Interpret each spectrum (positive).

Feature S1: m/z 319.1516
277.1299[999] [C13H17N4O3+ (CH2N2 lost)]; 319.1518[785] [C14H19N6O3+ (precursor)]; 302.1252[548] [C14H16N5O3+ (NH3 lost)]; 259.1194[219] [C13H15N4O2+ (CH4N2O lost)]; 278.1336[153]; 231.0768[101] [C12H11N2O3+ (C2H8N4 lost)]; 303.1287[91]; 233.1400[82] [C12H17N4O+ (C2H2N2O2 lost)]; 284.1144[81] [C14H14N5O2+ (H2O + NH3 lost)]; 132.0446[36]; 260.1228[35]; 111.0555[32]; 173.1288[28]; 60.0561[27]; 187.0868[25]; 301.1410[23]; 159.1132[17]; 230.0929[17]; 234.1243[17]; 86.0966[16]; 232.0801[15]; 150.0551[15]; 113.0710[15]; 188.0707[14]; 114.0915[14]; 56.0500[13]; 285.1178[13]; 142.1230[12]; 70.0655[11]; 245.0926[10]
Assignment: Best ion formula, uncertain: C14H19N6O3+. Elutes at 114 s.

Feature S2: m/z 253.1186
162.0552[999] [C9H8NO2+ (C3H9NO2 lost)]; 152.0708[786] [C8H10NO2+]; 137.0600[592] [C8H9O2+]; 208.0606[515] [C10H10NO4+ (C2H7N lost)]; 81.0702[383] [C6H9+]; 70.0655[353] [C4H8N+]; 190.0501[340] [C10H8NO3+ (C2H9NO lost)]; 253.1176[328] [C12H17N2O4+ (precursor)]; 194.0817[263] [C10H12NO3+ (C2H5NO lost)]; 179.0704[241] [C10H11O3+ (C2H6N2O lost)]; 97.0650[233] [C6H9O+]; 238.9300[221]; 158.1180[203]; 107.0856[199] [C8H11+]; 237.1489[194]; 121.0650[189] [C8H9O+]; 87.0442[187] [C4H7O2+]; 235.1445[185]; 69.0703[181] [C5H9+]; 212.0919[166] [C10H14NO4+ (C2H3N lost)]; 236.0917[166] [C12H14NO4+ (NH3 lost)]; 149.0599[157] [C9H9O2+]; 236.1283[154]; 219.1379[150]; 235.1080[147] [C12H15N2O3+ (H2O lost)]; 79.0545[144] [C6H7+]; 234.1240[143]; 135.0806[143] [C9H11O+]; 99.0807[139] [C6H11O+]; 237.9462[138]; 235.1335[131]; 93.0700[131] [C7H9+]; 163.0756[131] [C10H11O2+ (C2H6N2O2 lost)]; 197.1174[125] [C11H17O3+ (CN2O lost)]; 201.1273[119]; 107.0493[112] [C7H7O+]
Assignment: The ion is C12H17N2O4+. Elutes at 117 s.

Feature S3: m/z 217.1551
146.1178[999] [C7H16NO2+ (C3H5NO lost)]; 86.0966[643] [C5H12N+]; 157.1339[145] [C8H17N2O+ (C2H4O2 lost)]; 160.0760[115]; 145.0763[95]; 147.1210[81]; 217.1551[38] [C10H21N2O3+ (precursor)]; 173.0810[37]; 87.0999[36]; 155.0703[32]; 144.0811[28]; 111.0442[23]; 183.1017[19]; 153.0912[18]; 72.0811[17]; 118.0654[15]; 185.1286[14]; 161.0599[14]; 158.1371[13]; 137.0966[13]; 123.0806[12]; 119.0858[12]; 105.0701[11]; 146.0795[11]; 83.0494[11]; 107.0857[10]; 135.0804[10]
Assignment: Ion C10H21N2O3+, likely [M+H]+ of C10H20N2O3; structure open. Likely class: Carboxylic acids and derivatives. Elutes at 120 s.

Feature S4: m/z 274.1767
86.0966[999] [C5H12N+]; 256.1659[969] [C12H22N3O3+ (H2O lost)]; 258.1128[758]; 197.1286[694] [C10H17N2O2+ (C2H7NO2 lost)]; 146.1178[467] [C7H16NO2+]; 83.0606[375] [C4H7N2+]; 84.0446[332] [C4H6NO+]; 257.1506[315] [C12H21N2O4+ (NH3 lost)]; 70.0655[219] [C4H8N+]; 132.1022[163] [C6H14NO2+]; 196.1445[145] [C10H18N3O+ (C2H6O3 lost)]; 225.1237[143] [C11H17N2O3+ (CH7NO lost)]; 230.1174[134]; 121.0650[122] [C8H9O+]; 188.0709[115]; 81.0702[112] [C6H9+]; 116.0708[108] [C5H10NO2+]; 117.9876[104]; 257.1694[103]; 144.0810[91] [C10H10N+]; 215.1183[91]; 72.0812[91] [C4H10N+]; 198.1323[88]; 85.0649[85]; 223.1332[84]; 129.0660[82] [C5H9N2O2+]; 95.0856[80] [C7H11+]; 241.1434[77]; 195.1377[76]; 146.0600[76] [C9H8NO+]; 69.0703[76] [C5H9+]; 114.0552[75] [C5H8NO2+]; 241.1076[69]; 258.1531[68]; 141.0662[67] [C6H9N2O2+]; 149.1329[66] [C11H17+]
Assignment: Ion C12H24N3O4+, likely [M+H]+ of C12H23N3O4; structure open. Likely class: Carboxylic acids and derivatives. Elutes at 120 s.
Candidates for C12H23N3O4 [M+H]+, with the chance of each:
  0.18 COC(=O)C(CC(C)C)NC(=O)C(N)CCC(N)=O (in silico)
  0.82 none of these

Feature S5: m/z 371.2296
215.1394[999] [C10H19N2O3+]; 70.0655[765] [C4H8N+]; 72.0812[216] [C4H10N+]; 86.0966[193] [C5H12N+]; 129.1024[163] [C6H13N2O+]; 216.1430[118]; 116.0707[62] [C5H10NO2+]; 84.0811[54] [C5H10N+]; 162.0553[51] [C9H8NO2+]; 148.0608[50] [C5H10NO4+]; 146.0601[49] [C9H8NO+]; 185.1651[48] [C10H21N2O+]; 158.0968[43] [C11H12N+]; 290.1022[41]; 192.0657[37]; 197.0384[33]; 157.0973[29]; 130.0501[24]; 84.0445[23]; 169.0434[23]; 151.0505[23]; 197.1289[23]; 169.1339[22]; 174.0551[21]; 71.0689[21]; 180.0660[21]; 150.1280[21]; 130.0653[20]; 110.0713[20]; 102.0551[20]; 187.1081[19]; 301.1801[18]; 175.1080[16]; 81.0337[16]; 328.2067[15]; 127.0327[15]
Assignment: Ion C17H31N4O5+, likely [M+H]+ of C17H30N4O5; structure open. Elutes at 121 s.
Candidates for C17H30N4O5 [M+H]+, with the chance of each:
  0.13 CC(C)C(NC(=O)C1CCCN1C(=O)C(NC(=O)CN)C(C)C)C(=O)O (in silico)
  0.03 CCC(C)C(NC(N)=O)C(=O)N1CCCC1C(=O)NC(C(=O)O)C(C)C (in silico)
  0.84 none of these

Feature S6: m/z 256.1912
256.1911[999] [C14H26NO3+ (precursor)]; 238.1805[116] [C14H24NO2+ (H2O lost)]; 220.1700[54] [C14H22NO+ (2 H2O lost)]; 239.1840[17]; 149.0599[6]; 96.0809[5] [C6H10N+]; 221.1731[5]
Assignment: Ion C14H26NO3+, likely [M+H]+ of C14H25NO3; structure open. Elutes at 123 s.

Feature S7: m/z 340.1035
162.0552[999] [C9H8NO2+]; 208.0608[388] [C10H10NO4+]; 126.0552[360] [C6H8NO2+]; 190.0501[289] [C10H8NO3+]; 297.1450[261]; 166.0501[236] [C8H8NO3+]; 108.0446[187] [C6H6NO+]; 86.0966[143] [C5H12N+]; 73.0288[121] [C3H5O2+]; 163.0585[106]; 138.0553[92] [C7H8NO2+]; 177.0548[85] [C10H9O3+]; 70.0656[78] [C4H8N+]; 84.0810[64] [C5H10N+]; 122.0602[56] [C7H8NO+]; 102.0552[48] [C4H8NO2+]; 251.1393[47]; 204.0660[40] [C11H10NO3+]; 259.1445[38]; 111.0441[37]; 85.0285[37]; 209.0643[35]; 69.0702[34]; 322.1765[34]; 170.1178[34]; 115.0392[31]; 57.0340[30]; 205.1226[29]; 191.0537[28]; 69.0338[28]; 116.0707[26]; 97.0285[26]; 223.1334[24]; 72.0811[24]; 137.0599[24]; 146.0603[22]
Assignment: The ion is C15H18NO8+. Elutes at 124 s.

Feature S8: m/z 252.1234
86.0602[999] [C4H8NO+]; 107.0493[328] [C7H7O+]; 104.0707[170] [C4H10NO2+]; 87.0442[54] [C4H7O2+]; 252.1234[45] [C13H18NO4+ (precursor)]; 87.0636[41]; 108.0526[23]; 121.0649[16]; 149.0601[10]
Assignment: The ion is C13H18NO4+. Elutes at 127 s.

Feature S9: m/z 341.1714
163.0756[999] [C10H11O2+]; 105.0337[654] [C7H5O+]; 341.1717[435] [C16H25N2O6+ (precursor)]; 126.0552[277] [C6H8NO2+]; 297.1448[199] [C14H21N2O5+ (C2H4O lost)]; 166.0501[194] [C8H8NO3+]; 108.0445[133] [C6H6NO+]; 86.0966[121] [C5H12N+]; 70.0655[93] [C4H8N+]; 138.0555[63] [C7H8NO2+]; 84.0809[60] [C5H10N+]; 225.1599[58] [C12H21N2O2+]; 72.0811[46] [C4H10N+]; 122.0601[45] [C7H8NO+]; 251.1394[45] [C13H19N2O3+ (C3H6O3 lost)]; 112.0872[38]; 116.0709[35]; 146.0603[33]; 170.1176[32]; 162.0553[32]; 243.1140[31]; 102.0551[29]; 137.0600[29]; 298.1486[29]; 260.0924[29]; 323.1434[28]; 121.0650[26]; 120.0809[23]; 127.0391[23]; 110.0715[23]; 136.0760[21]; 168.0660[21]; 130.0864[21]; 91.0544[20]; 197.1651[19]; 152.0710[19]
Assignment: Best ion formula, uncertain: C16H25N2O6+. Elutes at 127 s.

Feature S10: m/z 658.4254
86.0966[999] [C5H12N+]; 70.0655[814] [C4H8N+]; 72.0812[729] [C4H10N+]; 175.1194[380] [C6H15N4O2+]; 254.1500[323] [C12H20N3O3+]; 171.1128[319] [C8H15N2O2+]; 74.0604[316] [C3H8NO+]; 313.1623[258] [C12H21N6O4+]; 116.0707[252] [C5H10NO2+]; 143.1184[248] [C7H15N2O+]; 156.1135[175] [C7H14N3O+]; 272.1607[155] [C12H22N3O4+]; 158.0926[149] [C6H12N3O2+]; 115.0868[142] [C5H11N2O+]; 185.1649[133] [C10H21N2O+]; 271.1765[126] [C12H23N4O3+]; 60.0561[125]; 173.1285[105] [C8H17N2O2+]; 110.0714[98] [C5H8N3+]; 240.1349[97] [C11H18N3O3+]; 129.1024[88] [C6H13N2O+]; 155.1182[86] [C8H15N2O+]; 325.2235[86]; 113.0711[85] [C5H9N2O+]; 293.1500[78] [C15H21N2O4+]; 226.1555[73] [C11H20N3O2+]; 213.1236[65] [C10H17N2O3+]; 212.1394[65] [C10H18N3O2+]; 201.1230[63] [C9H17N2O3+]; 215.1394[56] [C10H19N2O3+]; 112.0870[55] [C5H10N3+]; 159.0769[54] [C6H11N2O3+]; 55.0548[54] [C4H7+]; 96.0446[49] [C5H6NO+]; 84.0809[48] [C5H10N+]; 245.1133[47] [C10H17N2O5+]
Assignment: Ion C29H56N9O8+, likely [M+H]+ of C29H55N9O8; structure open. Likely class: Polypeptides. Elutes at 128 s.

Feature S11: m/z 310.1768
137.0600[999] [C8H9O2+]; 115.0868[855] [C5H11N2O+]; 293.1500[766] [C15H21N2O4+ (NH3 lost)]; 98.0602[325] [C5H8NO+]; 72.0812[194] [C4H10N+]; 294.1535[127]; 85.0286[95] [C4H5O2+]; 179.0705[94] [C10H11O3+]; 138.0633[90]; 211.1079[69] [C10H15N2O3+ (C5H9NO lost)]; 70.0655[62] [C4H8N+]; 120.0810[55] [C8H10N+]; 264.1707[52] [C14H22N3O2+ (CH2O2 lost)]; 84.0810[48] [C5H10N+]; 136.0396[47] [C7H6NO2+]; 149.0599[46] [C9H9O2+]; 209.1286[44] [C11H17N2O2+]; 55.0548[44] [C4H7+]; 105.0702[40] [C8H9+]; 116.0902[36]; 86.0966[35]; 193.0974[33]; 128.0708[33]; 101.0599[32]; 116.0709[31]; 310.1787[27] [C15H24N3O4+ (precursor)]; 135.0556[26]; 293.1148[25]; 162.0555[23]; 263.1761[23]; 152.0709[23]; 121.0650[21]; 110.0715[19]; 158.0969[18]; 231.1135[17]; 151.0866[16]
Assignment: Ion C15H24N3O4+, likely [M+H]+ of C15H23N3O4; structure open. Elutes at 128 s.
Candidates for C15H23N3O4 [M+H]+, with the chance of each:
  0.12 COc1cc(CCC(=O)NCCCCNC(N)=O)ccc1O (in silico)
  0.88 none of these

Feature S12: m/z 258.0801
126.0222[999] [C2H8NO3S+]; 105.0701[684] [C8H9+]; 70.0656[108] [C4H8N+]; 144.1022[92] [C7H14NO2+]; 223.1334[76]; 121.0650[60] [C8H9O+]; 106.0733[52]; 133.0650[48] [C9H9O+]; 86.0966[47] [C5H12N+]; 177.1275[40]; 205.1227[32]; 108.0115[26]; 127.0255[25]; 258.0800[25] [C11H16NO4S+ (precursor)]; 195.1379[24]; 84.0811[23]; 123.0807[23]; 128.0179[22]; 137.1077[22]; 91.0544[22]; 135.1170[22]; 159.1172[22]; 121.1014[21]; 223.0968[20]; 72.0811[19]; 107.0857[19]; 95.0856[18]; 214.1440[18]; 125.0964[17]; 177.0913[16]; 162.0551[16]; 83.0494[15]; 139.0757[15]; 212.1281[14]; 241.1437[14]; 145.1058[13]
Assignment: Ion C11H16NO4S+, likely [M+H]+ of C11H15NO4S; structure open. Elutes at 129 s.
Candidates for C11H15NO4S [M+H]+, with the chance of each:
  0.09 O=C(CCc1ccccc1)NCCS(=O)(=O)O (in silico)
  0.91 none of these

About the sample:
Source: Mus musculus
MS platform: Q Exactive
Study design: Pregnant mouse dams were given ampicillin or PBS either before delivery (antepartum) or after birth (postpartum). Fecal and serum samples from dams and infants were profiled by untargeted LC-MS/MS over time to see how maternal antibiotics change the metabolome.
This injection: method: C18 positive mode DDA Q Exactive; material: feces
Data set: Maternal Infant Mouse Antibiotics
Tags: antibiotics, milk
MassIVE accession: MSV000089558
